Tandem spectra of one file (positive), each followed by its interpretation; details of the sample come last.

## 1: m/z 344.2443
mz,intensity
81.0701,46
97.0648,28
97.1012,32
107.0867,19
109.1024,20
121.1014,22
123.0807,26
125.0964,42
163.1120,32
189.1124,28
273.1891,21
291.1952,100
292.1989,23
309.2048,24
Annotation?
C18H34NO5+; most likely C18H30O5 as [M+NH4]+. No structure assigned. Observed at 3.9 min.
Peaks: 309.2048 C18H29O4+ loss of H2O + NH3; 291.1952 C18H27O3+ loss of 2 H2O + NH3; 189.1124 C9H17O4+ loss of C9H17NO; 163.1120 C11H15O+ loss of C7H19NO4; 125.0964 C8H13O+; 123.0807 C8H11O+; 121.1014 C9H13+; 97.1012 C7H13+; 97.0648 C6H9O+; 81.0701 C6H9+

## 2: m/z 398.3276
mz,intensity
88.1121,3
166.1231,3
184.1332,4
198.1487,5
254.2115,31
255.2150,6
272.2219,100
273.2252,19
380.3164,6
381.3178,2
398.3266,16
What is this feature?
Ion formula probably C23H44NO4+. Observed at 4.2 min.
Peaks: 398.3266 C23H44NO4+ precursor; 380.3164 C23H42NO3+ loss of H2O; 272.2219 C15H30NO3+ loss of C8H14O; 254.2115 C15H28NO2+ loss of C8H16O2; 198.1487 C11H20NO2+; 184.1332 C10H18NO2+

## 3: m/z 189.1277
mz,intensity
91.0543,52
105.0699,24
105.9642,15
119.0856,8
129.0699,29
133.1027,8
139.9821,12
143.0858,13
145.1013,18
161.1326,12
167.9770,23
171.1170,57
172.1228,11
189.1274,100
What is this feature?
Composition C13H17O+; not identified further. Observed at 4.3 min.
Peaks: 189.1274 C13H17O+ precursor; 171.1170 C13H15+ loss of H2O; 161.1326 C12H17+ loss of CO; 145.1013 C11H13+ loss of C2H4O; 143.0858 C11H11+ loss of C2H6O; 129.0699 C10H9+ loss of C3H8O; 119.0856 C9H11+ loss of C4H6O; 105.0699 C8H9+ loss of C5H8O; 91.0543 C7H7+ loss of C6H10O

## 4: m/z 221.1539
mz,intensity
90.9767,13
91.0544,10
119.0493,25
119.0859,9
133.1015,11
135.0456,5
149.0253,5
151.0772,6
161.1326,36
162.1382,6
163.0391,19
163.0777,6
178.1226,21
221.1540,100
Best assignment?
Composition C14H21O2+; not identified further. May be an in-source fragment. Observed at 4.8 min.
Peaks: 221.1540 C14H21O2+ precursor; 161.1326 C12H17+ loss of C2H4O2; 133.1015 C10H13+ loss of C4H8O2; 119.0859 C9H11+ loss of C5H10O2; 119.0493 C8H7O+ loss of C6H14O; 91.0544 C7H7+ loss of C7H14O2

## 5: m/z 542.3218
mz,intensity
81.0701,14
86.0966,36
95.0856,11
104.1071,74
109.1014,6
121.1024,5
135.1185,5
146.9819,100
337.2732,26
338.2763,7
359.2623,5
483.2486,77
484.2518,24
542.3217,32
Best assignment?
Composition C26H50NNaO7P+; not identified further. Class: Glycerophospholipids. Observed at 5.0 min.
Peaks: 542.3217 C26H50NNaO7P+ precursor; 483.2486 C23H41NaO7P+ loss of C3H9N; 146.9819 C2H5NaO4P+; 109.1014 C8H13+; 104.1071 C5H14NO+; 95.0856 C7H11+; 86.0966 C5H12N+; 81.0701 C6H9+

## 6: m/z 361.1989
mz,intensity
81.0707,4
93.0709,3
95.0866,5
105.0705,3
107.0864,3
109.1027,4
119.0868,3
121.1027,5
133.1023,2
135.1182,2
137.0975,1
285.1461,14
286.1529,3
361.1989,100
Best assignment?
Composition C19H30NaO5+; not identified further. This ion alone may not settle the call. Observed at 5.1 min.
Peaks: 361.1989 C19H30NaO5+ precursor; 286.1529 C16H23NaO3+•; 285.1461 C16H22NaO3+ loss of C3H8O2; 107.0864 C8H11+; 105.0705 C8H9+; 93.0709 C7H9+; 81.0707 C6H9+

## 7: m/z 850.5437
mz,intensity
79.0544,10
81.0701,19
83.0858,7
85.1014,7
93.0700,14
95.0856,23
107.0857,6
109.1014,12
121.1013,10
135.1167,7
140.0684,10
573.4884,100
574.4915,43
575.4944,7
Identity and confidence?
[M+NH4]+ of PI 34:3, C43H77O13P (rule-based lipid annotation). Observed at 5.2 min.
Peaks: 573.4884 C37H65O4+; 135.1167 C10H15+; 121.1013 C9H13+; 109.1014 C8H13+; 107.0857 C8H11+; 95.0856 C7H11+; 93.0700 C7H9+; 85.1014 C6H13+; 83.0858 C6H11+; 81.0701 C6H9+; 79.0544 C6H7+

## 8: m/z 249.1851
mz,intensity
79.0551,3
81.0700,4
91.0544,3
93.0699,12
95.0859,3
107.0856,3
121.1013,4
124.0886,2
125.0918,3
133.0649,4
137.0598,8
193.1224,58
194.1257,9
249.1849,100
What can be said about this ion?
C16H25O2+; most likely C16H24O2 as [M+H]+. No structure assigned. Observed at 5.2 min.
Peaks: 249.1849 C16H25O2+ precursor; 193.1224 C12H17O2+ loss of C4H8; 137.0598 C8H9O2+ loss of C8H16; 133.0649 C9H9O+ loss of C7H16O; 121.1013 C9H13+ loss of C7H12O2; 107.0856 C8H11+ loss of C8H14O2; 95.0859 C7H11+ loss of C9H14O2; 93.0699 C7H9+ loss of C9H16O2; 91.0544 C7H7+ loss of C9H18O2; 81.0700 C6H9+ loss of C10H16O2; 79.0551 C6H7+ loss of C10H18O2

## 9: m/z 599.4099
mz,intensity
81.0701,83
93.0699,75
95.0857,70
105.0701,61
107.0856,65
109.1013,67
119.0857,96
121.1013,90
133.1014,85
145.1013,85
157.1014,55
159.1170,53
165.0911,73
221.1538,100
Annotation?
Composition C40H55O4+; not identified further. Observed at 5.3 min.
Peaks: 221.1538 C14H21O2+; 165.0911 C10H13O2+; 159.1170 C12H15+; 157.1014 C12H13+; 145.1013 C11H13+; 133.1014 C10H13+; 121.1013 C9H13+; 119.0857 C9H11+; 109.1013 C8H13+; 107.0856 C8H11+; 105.0701 C8H9+; 95.0857 C7H11+; 93.0699 C7H9+; 81.0701 C6H9+

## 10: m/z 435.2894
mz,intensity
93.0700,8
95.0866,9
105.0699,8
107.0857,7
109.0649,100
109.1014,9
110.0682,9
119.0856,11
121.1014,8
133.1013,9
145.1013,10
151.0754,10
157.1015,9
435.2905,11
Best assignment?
Composition C29H39O3+; not identified further. Observed at 5.4 min.
Peaks: 435.2905 C29H39O3+ precursor; 157.1015 C12H13+; 151.0754 C9H11O2+; 145.1013 C11H13+; 133.1013 C10H13+; 121.1014 C9H13+; 119.0856 C9H11+; 109.1014 C8H13+; 109.0649 C7H9O+; 107.0857 C8H11+; 105.0699 C8H9+; 95.0866 C7H11+; 93.0700 C7H9+

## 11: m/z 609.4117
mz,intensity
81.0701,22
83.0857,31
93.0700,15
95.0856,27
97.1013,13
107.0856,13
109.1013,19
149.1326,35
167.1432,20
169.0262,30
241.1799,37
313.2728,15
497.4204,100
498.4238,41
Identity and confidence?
C31H62O9P+; most likely C31H61O9P as [M+H]+. No structure assigned. Class: Glycerophospholipids. Observed at 5.5 min.
Chance of each structure for C31H61O9P [M+H]+: CCCCCCCCCCCCCCCC(=O)OCC(COP(=O)(O)OC)OC(=O)CCCCCCCCCCO (in silico), p=16%; CCCCCCCCCCCCCCCC(=O)OC(COC(=O)CCCCCCCCCCO)COP(=O)(O)OC (in silico), p=3%; other, p=81%
Peaks: 497.4204 C30H57O5+ loss of CH5O4P; 313.2728 C19H37O3+; 241.1799 C14H25O3+; 169.0262 C4H10O5P+; 167.1432 C11H19O+; 149.1326 C11H17+; 109.1013 C8H13+; 107.0856 C8H11+; 97.1013 C7H13+; 95.0856 C7H11+; 93.0700 C7H9+; 83.0857 C6H11+; 81.0701 C6H9+

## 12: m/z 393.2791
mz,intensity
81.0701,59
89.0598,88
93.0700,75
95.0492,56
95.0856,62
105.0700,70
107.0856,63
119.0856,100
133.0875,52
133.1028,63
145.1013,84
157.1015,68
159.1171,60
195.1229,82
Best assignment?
Ion formula probably C27H37O2+. Observed at 5.5 min.
Chance of each structure for C27H36O2 [M+H]+: 3-hydroxy-10'-apo-alpha-carotenal, CC(C=CC=O)=CC=CC=C(C)C=CC=C(C)C=CC1C(C)=CC(O)CC1(C)C, p=37%; other, p=63%
Peaks: 159.1171 C12H15+; 157.1015 C12H13+; 145.1013 C11H13+; 119.0856 C9H11+; 107.0856 C8H11+; 105.0700 C8H9+; 95.0856 C7H11+; 95.0492 C6H7O+; 93.0700 C7H9+; 81.0701 C6H9+

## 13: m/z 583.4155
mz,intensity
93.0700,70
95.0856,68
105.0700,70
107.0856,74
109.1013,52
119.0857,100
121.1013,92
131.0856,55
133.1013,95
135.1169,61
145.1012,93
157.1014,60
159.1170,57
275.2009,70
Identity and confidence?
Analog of Astaxanthin (CC(C=CC=C(C)C=CC1C(C)C(=O)C(=O)CC1(C)C)=CC=CC=C(C)C=CC=C(C)C=CC1C(C)C(=O)C(=O)CC1(C)C); mass difference -13.9793, +H2 -O. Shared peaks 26, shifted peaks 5. That gives C40H54O3 ([M+H]+). The scaffold is a hypothesis. Observed at 5.6 min.
Peaks: 159.1170 C12H15+; 157.1014 C12H13+; 145.1012 C11H13+; 135.1169 C10H15+; 133.1013 C10H13+; 131.0856 C10H11+; 121.1013 C9H13+; 119.0857 C9H11+; 109.1013 C8H13+; 107.0856 C8H11+; 105.0700 C8H9+; 95.0856 C7H11+; 93.0700 C7H9+

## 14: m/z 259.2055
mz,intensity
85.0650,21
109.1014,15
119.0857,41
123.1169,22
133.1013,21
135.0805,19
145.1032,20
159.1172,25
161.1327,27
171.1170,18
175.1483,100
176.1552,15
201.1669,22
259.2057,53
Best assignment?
Composition C18H27O+; not identified further. Class: Prenol lipids. Observed at 5.6 min.
Peaks: 259.2057 C18H27O+ precursor; 176.1552 C13H20+•; 175.1483 C13H19+ loss of C5H8O; 171.1170 C13H15+ loss of C5H12O; 161.1327 C12H17+ loss of C6H10O; 159.1172 C12H15+ loss of C6H12O; 135.0805 C9H11O+ loss of C9H16; 133.1013 C10H13+ loss of C8H14O; 123.1169 C9H15+ loss of C9H12O; 119.0857 C9H11+ loss of C9H16O; 109.1014 C8H13+ loss of C10H14O; 85.0650 C5H9O+ loss of C13H18

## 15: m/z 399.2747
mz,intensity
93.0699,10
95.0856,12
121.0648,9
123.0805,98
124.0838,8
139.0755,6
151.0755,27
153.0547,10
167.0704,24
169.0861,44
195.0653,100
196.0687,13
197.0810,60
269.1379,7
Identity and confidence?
C22H39O6+; most likely C22H38O6 as [M+H]+. No structure assigned. Observed at 5.7 min.
Peaks: 269.1379 C14H21O5+ loss of C8H18O; 197.0810 C10H13O4+; 195.0653 C10H11O4+; 169.0861 C9H13O3+; 167.0704 C9H11O3+; 153.0547 C8H9O3+; 151.0755 C9H11O2+; 139.0755 C8H11O2+; 123.0805 C8H11O+; 121.0648 C8H9O+; 95.0856 C7H11+; 93.0699 C7H9+

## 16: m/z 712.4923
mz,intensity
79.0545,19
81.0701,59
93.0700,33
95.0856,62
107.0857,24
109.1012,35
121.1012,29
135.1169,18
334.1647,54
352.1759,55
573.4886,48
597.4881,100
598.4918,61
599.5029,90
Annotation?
Composition C39H71NO8P+; not identified further. Observed at 5.7 min.
Peaks: 573.4886 C37H65O4+ loss of C2H6NO4P; 334.1647 C18H24NO5+; 135.1169 C10H15+; 121.1012 C9H13+; 109.1012 C8H13+; 107.0857 C8H11+; 95.0856 C7H11+; 93.0700 C7H9+; 81.0701 C6H9+; 79.0545 C6H7+

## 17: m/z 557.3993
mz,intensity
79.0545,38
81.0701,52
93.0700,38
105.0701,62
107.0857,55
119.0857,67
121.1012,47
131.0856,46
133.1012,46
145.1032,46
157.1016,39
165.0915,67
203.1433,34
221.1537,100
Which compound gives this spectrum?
Formula only (level 4): C38H52O3, [M+H]+. Observed at 5.7 min.
Peaks: 221.1537 C14H21O2+; 203.1433 C14H19O+; 165.0915 C10H13O2+; 157.1016 C12H13+; 133.1012 C10H13+; 131.0856 C10H11+; 121.1012 C9H13+; 119.0857 C9H11+; 107.0857 C8H11+; 105.0701 C8H9+; 93.0700 C7H9+; 81.0701 C6H9+; 79.0545 C6H7+

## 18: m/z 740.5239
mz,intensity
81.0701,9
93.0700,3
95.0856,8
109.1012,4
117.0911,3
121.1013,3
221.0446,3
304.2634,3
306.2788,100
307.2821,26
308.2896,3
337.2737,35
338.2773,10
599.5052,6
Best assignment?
LNAPE 18:2/N-18:2, CCCCCC=CCC=CCCCCCCCC(=O)NCCOP(=O)(O)OCC(O)COC(=O)CCCCCCCC=CCC=CCCCCC or a close isomer (C41H74NO8P, [M+H]+). Class: Glycerophospholipids. Observed at 5.7 min.
Chance of each structure for C41H74NO8P [M+H]+: LNAPE 18:2/N-18:2, CCCCCC=CCC=CCCCCCCCC(=O)NCCOP(=O)(O)OCC(O)COC(=O)CCCCCCCC=CCC=CCCCCC, p=35%; other, p=65%
Peaks: 599.5052 C39H67O4+ loss of C2H8NO4P; 337.2737 C21H37O3+; 306.2788 C20H36NO+; 95.0856 C7H11+; 81.0701 C6H9+

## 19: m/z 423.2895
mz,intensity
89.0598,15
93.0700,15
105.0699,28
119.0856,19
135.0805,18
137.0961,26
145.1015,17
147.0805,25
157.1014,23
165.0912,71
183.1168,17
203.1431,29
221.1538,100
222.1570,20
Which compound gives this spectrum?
Composition C28H39O3+; not identified further. Observed at 5.8 min.
Peaks: 221.1538 C14H21O2+; 203.1431 C14H19O+; 183.1168 C14H15+; 165.0912 C10H13O2+; 157.1014 C12H13+; 147.0805 C10H11O+; 145.1015 C11H13+; 137.0961 C9H13O+; 135.0805 C9H11O+; 119.0856 C9H11+; 105.0699 C8H9+; 93.0700 C7H9+

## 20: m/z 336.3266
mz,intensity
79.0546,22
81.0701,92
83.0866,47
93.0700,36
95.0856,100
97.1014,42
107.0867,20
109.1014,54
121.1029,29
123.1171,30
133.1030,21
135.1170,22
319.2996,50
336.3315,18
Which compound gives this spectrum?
Composition C22H42NO+; not identified further. Observed at 6.0 min.
Peaks: 319.2996 C22H39O+ loss of NH3; 135.1170 C10H15+; 123.1171 C9H15+; 109.1014 C8H13+; 97.1014 C7H13+; 95.0856 C7H11+; 93.0700 C7H9+; 83.0866 C6H11+; 81.0701 C6H9+; 79.0546 C6H7+

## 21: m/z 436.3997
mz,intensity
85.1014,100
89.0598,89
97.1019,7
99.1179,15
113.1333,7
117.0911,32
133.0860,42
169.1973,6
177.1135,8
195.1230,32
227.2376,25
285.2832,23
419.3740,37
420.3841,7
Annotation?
C24H54NO5+; most likely C24H50O5 as [M+NH4]+. No structure assigned. Class: Organooxygen compounds. Observed at 6.0 min.
Chance of each structure for C24H50O5 [M+NH4]+: 2-[2-[2-(2-hexadecoxyethoxy)ethoxy]ethoxy]ethanol, CCCCCCCCCCCCCCCCOCCOCCOCCOCCO, p=43%; CCCCCCCCCCCCOCC(C)OCC(C)OCC(C)OCC(C)O, p=8%; CCCCCCCCCCCCCCCOCC(C)OCCOCCOCCO (in silico), p=3%; other, p=46%
Peaks: 419.3740 C24H51O5+ loss of NH3; 227.2376 C15H31O+; 195.1230 C8H19O5+; 117.0911 C6H13O2+; 113.1333 C8H17+; 99.1179 C7H15+; 97.1019 C7H13+; 85.1014 C6H13+

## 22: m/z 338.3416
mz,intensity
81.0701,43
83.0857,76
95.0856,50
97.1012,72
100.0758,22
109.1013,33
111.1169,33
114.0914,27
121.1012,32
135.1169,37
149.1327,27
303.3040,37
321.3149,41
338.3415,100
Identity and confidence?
Composition C22H44NO+; not identified further. Observed at 6.2 min.
Peaks: 338.3415 C22H44NO+ precursor; 321.3149 C22H41O+ loss of NH3; 303.3040 C22H39+ loss of H2O + NH3; 149.1327 C11H17+ loss of C11H27NO; 135.1169 C10H15+; 121.1012 C9H13+; 114.0914 C6H12NO+; 111.1169 C8H15+; 109.1013 C8H13+; 100.0758 C5H10NO+; 97.1012 C7H13+; 95.0856 C7H11+; 83.0857 C6H11+; 81.0701 C6H9+

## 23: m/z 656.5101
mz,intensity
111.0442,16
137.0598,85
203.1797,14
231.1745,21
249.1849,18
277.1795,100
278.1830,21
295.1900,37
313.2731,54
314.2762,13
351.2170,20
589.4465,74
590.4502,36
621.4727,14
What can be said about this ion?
C37H70NO8+; most likely C37H66O8 as [M+NH4]+. No structure assigned. Observed at 6.3 min.
Peaks: 621.4727 C37H65O7+ loss of H2O + NH3; 589.4465 C36H61O6+ loss of CH9NO2; 351.2170 C20H31O5+; 313.2731 C19H37O3+; 295.1900 C17H27O4+; 277.1795 C17H25O3+; 249.1849 C16H25O2+; 231.1745 C16H23O+; 203.1797 C15H23+; 137.0598 C8H9O2+; 111.0442 C6H7O2+

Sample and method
Species: Zea mays with Bacillus subtilis
MS platform: Q-Exactive
Preparation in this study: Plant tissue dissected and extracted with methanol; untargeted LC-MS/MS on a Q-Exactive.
Extract: methanol
Treatment: Bacillus subtilis inoculation
Material: corn plant tissue
Dataset: Corn-Bacillus Interaction V
